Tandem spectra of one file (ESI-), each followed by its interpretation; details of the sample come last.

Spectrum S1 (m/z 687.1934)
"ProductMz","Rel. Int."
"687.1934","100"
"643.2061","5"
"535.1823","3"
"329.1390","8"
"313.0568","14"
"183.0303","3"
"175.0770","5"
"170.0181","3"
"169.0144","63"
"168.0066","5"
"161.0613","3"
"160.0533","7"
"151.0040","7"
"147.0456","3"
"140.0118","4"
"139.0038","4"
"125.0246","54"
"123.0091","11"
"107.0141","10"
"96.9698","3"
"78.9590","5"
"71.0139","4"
Ion C33H35O16-, likely [M-H]- of C33H36O16; structure open. CE 27.5.
Peak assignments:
  71.0139 C3H3O2-
  125.0246 C6H5O3-
  147.0456 C9H7O2-
  160.0533 C10H8O2-•
  161.0613 C10H9O2-
  169.0144 C7H5O5-
  175.0770 C11H11O2-
  183.0303 C8H7O5-
  313.0568 C13H13O9-
  329.1390 C19H21O5-
  535.1823 C26H31O12-
  643.2061 C32H35O14- (CO2 lost)
  687.1934 C33H35O16- (precursor)

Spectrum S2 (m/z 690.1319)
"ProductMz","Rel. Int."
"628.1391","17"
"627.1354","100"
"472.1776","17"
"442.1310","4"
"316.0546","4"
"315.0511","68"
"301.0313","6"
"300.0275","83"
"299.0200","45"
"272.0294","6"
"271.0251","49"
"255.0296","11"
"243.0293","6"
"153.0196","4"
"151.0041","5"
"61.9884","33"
Not annotated. CE 27.5.

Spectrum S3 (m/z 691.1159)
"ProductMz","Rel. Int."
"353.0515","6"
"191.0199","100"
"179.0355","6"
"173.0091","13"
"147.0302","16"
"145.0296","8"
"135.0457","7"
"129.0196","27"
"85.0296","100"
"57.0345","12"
Ion C30H27O19-, likely [M-H]- of C30H28O19; structure open. CE 27.5.
Peak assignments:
  57.0345 C3H5O-
  85.0296 C4H5O2-
  129.0196 C5H5O4-
  135.0457 C8H7O2-
  145.0296 C9H5O2-
  147.0302 C5H7O5-
  173.0091 C6H5O6-
  179.0355 C9H7O4-
  191.0199 C6H7O7-
  353.0515 C15H13O10-

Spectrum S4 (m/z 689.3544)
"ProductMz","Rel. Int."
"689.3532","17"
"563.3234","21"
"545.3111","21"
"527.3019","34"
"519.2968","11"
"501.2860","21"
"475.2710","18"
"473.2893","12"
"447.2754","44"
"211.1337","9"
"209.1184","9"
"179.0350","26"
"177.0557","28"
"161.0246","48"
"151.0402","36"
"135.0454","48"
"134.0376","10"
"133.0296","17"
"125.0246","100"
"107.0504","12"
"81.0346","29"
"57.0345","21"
Ion C37H53O12-, likely [M-H]- of C37H54O12; structure open. CE 27.5.
Peak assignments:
  57.0345 C3H5O-
  81.0346 C5H5O-
  107.0504 C7H7O-
  125.0246 C6H5O3-
  133.0296 C8H5O2-
  134.0376 C8H6O2-•
  135.0454 C8H7O2-
  151.0402 C8H7O3-
  161.0246 C9H5O3-
  177.0557 C10H9O3-
  179.0350 C9H7O4-
  209.1184 C12H17O3-
  211.1337 C12H19O3-
  447.2754 C26H39O6-
  475.2710 C27H39O7-
  501.2860 C29H41O7-
  519.2968 C29H43O8-
  527.3019 C31H43O7-
  545.3111 C31H45O8-
  563.3234 C31H47O9-
  689.3532 C37H53O12- (precursor)

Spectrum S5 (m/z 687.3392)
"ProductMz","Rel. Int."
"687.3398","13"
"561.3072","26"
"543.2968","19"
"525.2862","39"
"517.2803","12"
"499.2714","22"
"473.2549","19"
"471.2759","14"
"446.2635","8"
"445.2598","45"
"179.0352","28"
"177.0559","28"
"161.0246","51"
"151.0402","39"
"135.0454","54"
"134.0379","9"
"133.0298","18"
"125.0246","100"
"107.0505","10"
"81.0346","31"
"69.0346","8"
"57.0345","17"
Tentative composition C37H51O12-. CE 27.5.
Peak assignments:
  57.0345 C3H5O-
  69.0346 C4H5O-
  81.0346 C5H5O-
  107.0505 C7H7O-
  125.0246 C6H5O3-
  133.0298 C8H5O2-
  135.0454 C8H7O2-
  151.0402 C8H7O3-
  161.0246 C9H5O3-
  177.0559 C10H9O3-
  179.0352 C9H7O4-
  445.2598 C26H37O6-
  471.2759 C28H39O6-
  473.2549 C27H37O7-
  499.2714 C29H39O7-
  517.2803 C29H41O8-
  525.2862 C31H41O7-
  543.2968 C31H43O8-
  561.3072 C31H45O9-
  687.3398 C37H51O12- (precursor)

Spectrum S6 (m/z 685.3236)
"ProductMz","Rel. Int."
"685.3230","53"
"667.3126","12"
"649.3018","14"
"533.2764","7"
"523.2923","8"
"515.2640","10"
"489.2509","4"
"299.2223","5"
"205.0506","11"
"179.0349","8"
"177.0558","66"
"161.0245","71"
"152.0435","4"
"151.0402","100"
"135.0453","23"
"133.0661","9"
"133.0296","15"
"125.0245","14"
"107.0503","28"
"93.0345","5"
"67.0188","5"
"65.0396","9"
Ion C37H49O12-, likely [M-H]- of C37H50O12; structure open. CE 27.5.
Peak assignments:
  65.0396 C5H5-
  67.0188 C4H3O-
  93.0345 C6H5O-
  107.0503 C7H7O-
  125.0245 C6H5O3-
  133.0296 C8H5O2-
  133.0661 C9H9O-
  135.0453 C8H7O2-
  151.0402 C8H7O3-
  161.0245 C9H5O3-
  177.0558 C10H9O3-
  179.0349 C9H7O4-
  205.0506 C11H9O4-
  299.2223 C17H31O4-
  489.2509 C27H37O8-
  523.2923 C28H43O9-
  533.2764 C29H41O9-
  649.3018 C37H45O10- (2 H2O lost)
  667.3126 C37H47O11- (H2O lost)
  685.3230 C37H49O12- (precursor)

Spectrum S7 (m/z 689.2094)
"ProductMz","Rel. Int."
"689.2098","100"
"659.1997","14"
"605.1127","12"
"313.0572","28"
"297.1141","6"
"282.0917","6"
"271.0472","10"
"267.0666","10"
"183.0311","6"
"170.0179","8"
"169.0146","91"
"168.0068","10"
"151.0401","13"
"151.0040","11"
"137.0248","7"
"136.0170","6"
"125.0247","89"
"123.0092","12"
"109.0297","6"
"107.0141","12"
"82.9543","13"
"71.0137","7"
Ion C33H37O16-, likely [M-H]- of C33H38O16; structure open. CE 27.5.
Peak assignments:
  71.0137 C3H3O2-
  109.0297 C6H5O2-
  125.0247 C6H5O3-
  137.0248 C7H5O3-
  151.0401 C8H7O3-
  168.0068 C7H4O5-•
  169.0146 C7H5O5-
  183.0311 C8H7O5-
  267.0666 C16H11O4-
  271.0472 C11H11O8-
  297.1141 C18H17O4-
  313.0572 C13H13O9-
  659.1997 C32H35O15- (CH2O lost)
  689.2098 C33H37O16- (precursor)

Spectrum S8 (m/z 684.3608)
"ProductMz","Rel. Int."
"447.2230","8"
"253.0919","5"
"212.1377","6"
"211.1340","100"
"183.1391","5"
Unknown. CE 27.5.

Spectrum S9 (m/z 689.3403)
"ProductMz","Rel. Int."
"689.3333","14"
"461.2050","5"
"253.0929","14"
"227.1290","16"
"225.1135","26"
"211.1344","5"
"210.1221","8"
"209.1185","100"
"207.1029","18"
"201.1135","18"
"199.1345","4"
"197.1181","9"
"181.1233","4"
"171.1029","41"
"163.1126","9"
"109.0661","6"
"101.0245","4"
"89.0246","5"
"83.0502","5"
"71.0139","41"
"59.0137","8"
Tentative composition C33H53O15-. CE 27.5.
Peak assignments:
  59.0137 C2H3O2-
  71.0139 C3H3O2-
  83.0502 C5H7O-
  89.0246 C3H5O3-
  101.0245 C4H5O3-
  109.0661 C7H9O-
  163.1126 C11H15O-
  171.1029 C9H15O3-
  181.1233 C11H17O2-
  197.1181 C11H17O3-
  199.1345 C11H19O3-
  201.1135 C10H17O4-
  207.1029 C12H15O3-
  209.1185 C12H17O3-
  211.1344 C12H19O3-
  225.1135 C12H17O4-
  227.1290 C12H19O4-
  253.0929 C9H17O8-
  689.3333 C33H53O15- (precursor)

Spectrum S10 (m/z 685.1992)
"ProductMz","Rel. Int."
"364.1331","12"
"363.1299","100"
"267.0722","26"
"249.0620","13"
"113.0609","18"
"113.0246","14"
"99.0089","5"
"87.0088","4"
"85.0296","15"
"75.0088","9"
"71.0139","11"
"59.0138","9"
Tentative composition C30H37O18-. CE 27.5.
Peak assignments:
  59.0138 C2H3O2-
  71.0139 C3H3O2-
  75.0088 C2H3O3-
  85.0296 C4H5O2-
  87.0088 C3H3O3-
  99.0089 C4H3O3-
  113.0246 C5H5O3-
  113.0609 C6H9O2-
  249.0620 C9H13O8-
  267.0722 C9H15O9-
  363.1299 C15H23O10-

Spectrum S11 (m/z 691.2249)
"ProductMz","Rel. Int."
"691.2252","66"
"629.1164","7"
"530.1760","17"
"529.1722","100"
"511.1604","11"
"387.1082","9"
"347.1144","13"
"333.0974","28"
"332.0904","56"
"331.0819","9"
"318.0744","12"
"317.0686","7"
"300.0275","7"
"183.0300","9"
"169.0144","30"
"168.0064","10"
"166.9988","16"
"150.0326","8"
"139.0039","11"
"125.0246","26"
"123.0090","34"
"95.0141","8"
Ion C33H39O16-, likely [M-H]- of C33H40O16; structure open. CE 27.5.
Peak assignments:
  95.0141 C5H3O2-
  125.0246 C6H5O3-
  168.0064 C7H4O5-•
  169.0144 C7H5O5-
  183.0300 C8H7O5-
  318.0744 C16H14O7-•
  331.0819 C17H15O7-
  332.0904 C17H16O7-•
  333.0974 C17H17O7-
  347.1144 C18H19O7-
  387.1082 C20H19O8-
  511.1604 C27H27O10-
  529.1722 C27H29O11-
  691.2252 C33H39O16- (precursor)

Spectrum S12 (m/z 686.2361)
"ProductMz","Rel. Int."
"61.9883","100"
No confident match or formula. CE 27.5.

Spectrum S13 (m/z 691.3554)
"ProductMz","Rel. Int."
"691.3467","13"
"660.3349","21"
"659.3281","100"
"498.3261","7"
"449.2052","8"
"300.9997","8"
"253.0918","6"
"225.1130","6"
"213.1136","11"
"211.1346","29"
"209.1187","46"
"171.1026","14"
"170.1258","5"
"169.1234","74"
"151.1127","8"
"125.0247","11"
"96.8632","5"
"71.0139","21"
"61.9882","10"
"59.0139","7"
Composition C33H55O15-; not identified further. CE 27.5.
Peak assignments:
  59.0139 C2H3O2-
  71.0139 C3H3O2-
  125.0247 C6H5O3-
  151.1127 C10H15O-
  169.1234 C10H17O2-
  171.1026 C9H15O3-
  209.1187 C12H17O3-
  211.1346 C12H19O3-
  213.1136 C11H17O4-
  225.1130 C12H17O4-
  659.3281 C32H51O14- (CH4O lost)

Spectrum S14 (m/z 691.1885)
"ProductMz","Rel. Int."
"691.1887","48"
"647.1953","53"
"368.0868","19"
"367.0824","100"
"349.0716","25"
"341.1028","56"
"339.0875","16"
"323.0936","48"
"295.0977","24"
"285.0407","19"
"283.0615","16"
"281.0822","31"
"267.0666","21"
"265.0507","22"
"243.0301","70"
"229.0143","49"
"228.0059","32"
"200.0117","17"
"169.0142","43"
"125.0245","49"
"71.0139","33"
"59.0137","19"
Ion C32H35O17-, likely [M-H]- of C32H36O17; structure open. CE 27.5.
Peak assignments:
  59.0137 C2H3O2-
  71.0139 C3H3O2-
  125.0245 C6H5O3-
  169.0142 C7H5O5-
  243.0301 C13H7O5-
  265.0507 C16H9O4-
  267.0666 C16H11O4-
  281.0822 C17H13O4-
  283.0615 C16H11O5-
  285.0407 C15H9O6-
  295.0977 C18H15O4-
  323.0936 C19H15O5-
  339.0875 C19H15O6-
  341.1028 C19H17O6-
  349.0716 C20H13O6-
  367.0824 C20H15O7-
  691.1887 C32H35O17- (precursor)

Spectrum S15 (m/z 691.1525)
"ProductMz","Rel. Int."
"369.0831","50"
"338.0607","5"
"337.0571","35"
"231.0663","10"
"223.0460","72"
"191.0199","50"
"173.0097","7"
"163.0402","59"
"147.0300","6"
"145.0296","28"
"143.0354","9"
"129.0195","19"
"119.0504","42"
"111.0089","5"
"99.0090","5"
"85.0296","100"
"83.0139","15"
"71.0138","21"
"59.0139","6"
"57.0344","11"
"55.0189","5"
Tentative composition C31H31O18-. CE 27.5.
Peak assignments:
  55.0189 C3H3O-
  57.0344 C3H5O-
  59.0139 C2H3O2-
  71.0138 C3H3O2-
  83.0139 C4H3O2-
  85.0296 C4H5O2-
  99.0090 C4H3O3-
  111.0089 C5H3O3-
  119.0504 C8H7O-
  129.0195 C5H5O4-
  143.0354 C6H7O4-
  145.0296 C9H5O2-
  147.0300 C5H7O5-
  163.0402 C9H7O3-
  173.0097 C6H5O6-
  191.0199 C6H7O7-
  223.0460 C7H11O8-
  231.0663 C13H11O4-
  337.0571 C15H13O9-
  369.0831 C16H17O10-

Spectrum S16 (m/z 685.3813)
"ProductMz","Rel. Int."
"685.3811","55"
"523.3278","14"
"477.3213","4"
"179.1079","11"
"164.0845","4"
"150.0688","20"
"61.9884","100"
Unknown. CE 27.5.

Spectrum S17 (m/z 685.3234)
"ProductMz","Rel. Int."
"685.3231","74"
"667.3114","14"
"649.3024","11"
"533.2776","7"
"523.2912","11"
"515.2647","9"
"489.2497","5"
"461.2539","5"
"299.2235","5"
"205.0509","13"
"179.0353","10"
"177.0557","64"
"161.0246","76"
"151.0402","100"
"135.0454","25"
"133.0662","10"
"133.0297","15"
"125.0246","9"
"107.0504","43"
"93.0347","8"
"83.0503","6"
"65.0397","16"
Ion C37H49O12-, likely [M-H]- of C37H50O12; structure open. CE 27.5.
Peak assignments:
  65.0397 C5H5-
  83.0503 C5H7O-
  93.0347 C6H5O-
  107.0504 C7H7O-
  125.0246 C6H5O3-
  133.0297 C8H5O2-
  133.0662 C9H9O-
  135.0454 C8H7O2-
  151.0402 C8H7O3-
  161.0246 C9H5O3-
  177.0557 C10H9O3-
  179.0353 C9H7O4-
  205.0509 C11H9O4-
  299.2235 C17H31O4-
  461.2539 C26H37O7-
  489.2497 C27H37O8-
  515.2647 C29H39O8-
  523.2912 C28H43O9-
  533.2776 C29H41O9-
  649.3024 C37H45O10- (2 H2O lost)
  667.3114 C37H47O11- (H2O lost)
  685.3231 C37H49O12- (precursor)

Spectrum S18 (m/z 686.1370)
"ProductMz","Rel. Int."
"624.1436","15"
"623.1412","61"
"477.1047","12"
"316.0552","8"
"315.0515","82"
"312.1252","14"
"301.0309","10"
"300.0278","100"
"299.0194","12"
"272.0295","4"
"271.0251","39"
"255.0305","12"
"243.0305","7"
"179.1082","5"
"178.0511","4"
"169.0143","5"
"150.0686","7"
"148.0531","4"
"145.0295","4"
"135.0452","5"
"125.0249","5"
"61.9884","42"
No annotation. CE 27.5.

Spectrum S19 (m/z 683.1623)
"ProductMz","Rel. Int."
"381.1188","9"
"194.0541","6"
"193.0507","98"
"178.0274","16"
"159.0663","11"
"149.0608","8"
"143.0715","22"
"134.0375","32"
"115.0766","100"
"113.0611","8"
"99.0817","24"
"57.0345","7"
Tentative composition C33H31O16-. CE 27.5.
Peak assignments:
  57.0345 C3H5O-
  99.0817 C6H11O-
  113.0611 C6H9O2-
  115.0766 C6H11O2-
  134.0375 C8H6O2-•
  143.0715 C7H11O3-
  149.0608 C9H9O2-
  159.0663 C7H11O4-
  178.0274 C9H6O4-•
  193.0507 C10H9O4-
  381.1188 C18H21O9-

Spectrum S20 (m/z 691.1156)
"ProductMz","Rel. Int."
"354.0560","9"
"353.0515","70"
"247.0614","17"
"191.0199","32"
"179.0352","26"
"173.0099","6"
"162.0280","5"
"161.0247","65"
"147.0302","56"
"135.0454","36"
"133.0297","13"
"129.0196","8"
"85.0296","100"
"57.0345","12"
Ion C30H27O19-, likely [M-H]- of C30H28O19; structure open. CE 27.5.
Peak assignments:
  57.0345 C3H5O-
  85.0296 C4H5O2-
  129.0196 C5H5O4-
  133.0297 C8H5O2-
  135.0454 C8H7O2-
  147.0302 C5H7O5-
  161.0247 C9H5O3-
  173.0099 C6H5O6-
  179.0352 C9H7O4-
  191.0199 C6H7O7-
  247.0614 C13H11O5-
  353.0515 C15H13O10-

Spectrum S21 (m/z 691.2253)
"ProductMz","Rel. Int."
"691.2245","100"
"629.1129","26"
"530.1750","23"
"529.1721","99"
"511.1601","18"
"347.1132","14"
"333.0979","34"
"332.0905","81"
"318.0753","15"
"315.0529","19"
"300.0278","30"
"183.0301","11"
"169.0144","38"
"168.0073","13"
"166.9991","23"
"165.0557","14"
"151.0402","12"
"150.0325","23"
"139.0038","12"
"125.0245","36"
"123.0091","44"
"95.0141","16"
Ion C33H39O16-, likely [M-H]- of C33H40O16; structure open. CE 27.5.
Peak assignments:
  95.0141 C5H3O2-
  125.0245 C6H5O3-
  150.0325 C8H6O3-•
  151.0402 C8H7O3-
  165.0557 C9H9O3-
  168.0073 C7H4O5-•
  169.0144 C7H5O5-
  183.0301 C8H7O5-
  300.0278 C15H8O7-•
  318.0753 C16H14O7-•
  332.0905 C17H16O7-•
  333.0979 C17H17O7-
  347.1132 C18H19O7-
  529.1721 C27H29O11-
  691.2245 C33H39O16- (precursor)

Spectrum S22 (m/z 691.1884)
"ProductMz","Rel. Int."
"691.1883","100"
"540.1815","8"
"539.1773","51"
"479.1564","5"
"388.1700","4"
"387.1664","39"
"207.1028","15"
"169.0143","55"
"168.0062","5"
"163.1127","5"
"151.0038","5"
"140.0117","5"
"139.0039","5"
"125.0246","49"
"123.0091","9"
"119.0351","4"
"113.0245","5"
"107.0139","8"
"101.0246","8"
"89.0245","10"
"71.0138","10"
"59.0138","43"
Ion C32H35O17-, likely [M-H]- of C32H36O17; structure open. CE 27.5.
Peak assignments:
  59.0138 C2H3O2-
  71.0138 C3H3O2-
  89.0245 C3H5O3-
  101.0246 C4H5O3-
  113.0245 C5H5O3-
  119.0351 C4H7O4-
  125.0246 C6H5O3-
  163.1127 C11H15O-
  169.0143 C7H5O5-
  207.1028 C12H15O3-
  387.1664 C18H27O9-
  479.1564 C23H27O11-
  539.1773 C25H31O13-
  691.1883 C32H35O17- (precursor)

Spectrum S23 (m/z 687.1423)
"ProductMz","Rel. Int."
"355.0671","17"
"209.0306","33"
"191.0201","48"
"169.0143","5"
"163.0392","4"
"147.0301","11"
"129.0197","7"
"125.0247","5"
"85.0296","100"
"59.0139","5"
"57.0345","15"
Composition C28H31O20-; not identified further. CE 27.5.
Peak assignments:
  57.0345 C3H5O-
  59.0139 C2H3O2-
  85.0296 C4H5O2-
  125.0247 C6H5O3-
  129.0197 C5H5O4-
  147.0301 C5H7O5-
  169.0143 C7H5O5-
  191.0201 C6H7O7-
  209.0306 C6H9O8-
  355.0671 C15H15O10-

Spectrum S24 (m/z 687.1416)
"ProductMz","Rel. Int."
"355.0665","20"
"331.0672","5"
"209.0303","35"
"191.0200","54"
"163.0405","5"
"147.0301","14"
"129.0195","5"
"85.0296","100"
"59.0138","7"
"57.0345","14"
Composition C28H31O20-; not identified further. CE 27.5.
Peak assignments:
  57.0345 C3H5O-
  59.0138 C2H3O2-
  85.0296 C4H5O2-
  129.0195 C5H5O4-
  147.0301 C5H7O5-
  163.0405 C9H7O3-
  191.0200 C6H7O7-
  209.0303 C6H9O8-
  331.0672 C13H15O10-

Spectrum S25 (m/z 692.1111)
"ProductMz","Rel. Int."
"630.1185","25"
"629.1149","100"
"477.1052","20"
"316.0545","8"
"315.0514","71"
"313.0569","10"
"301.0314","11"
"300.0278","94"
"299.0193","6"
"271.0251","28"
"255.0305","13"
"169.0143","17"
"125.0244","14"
No annotation. CE 27.5.

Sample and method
Species named by the depositors: Persicaria chinensis
Instrument: Q Exactive
Data set: Reference metabolome of Persicaria chinensis, several tissues, redundant spectra removed
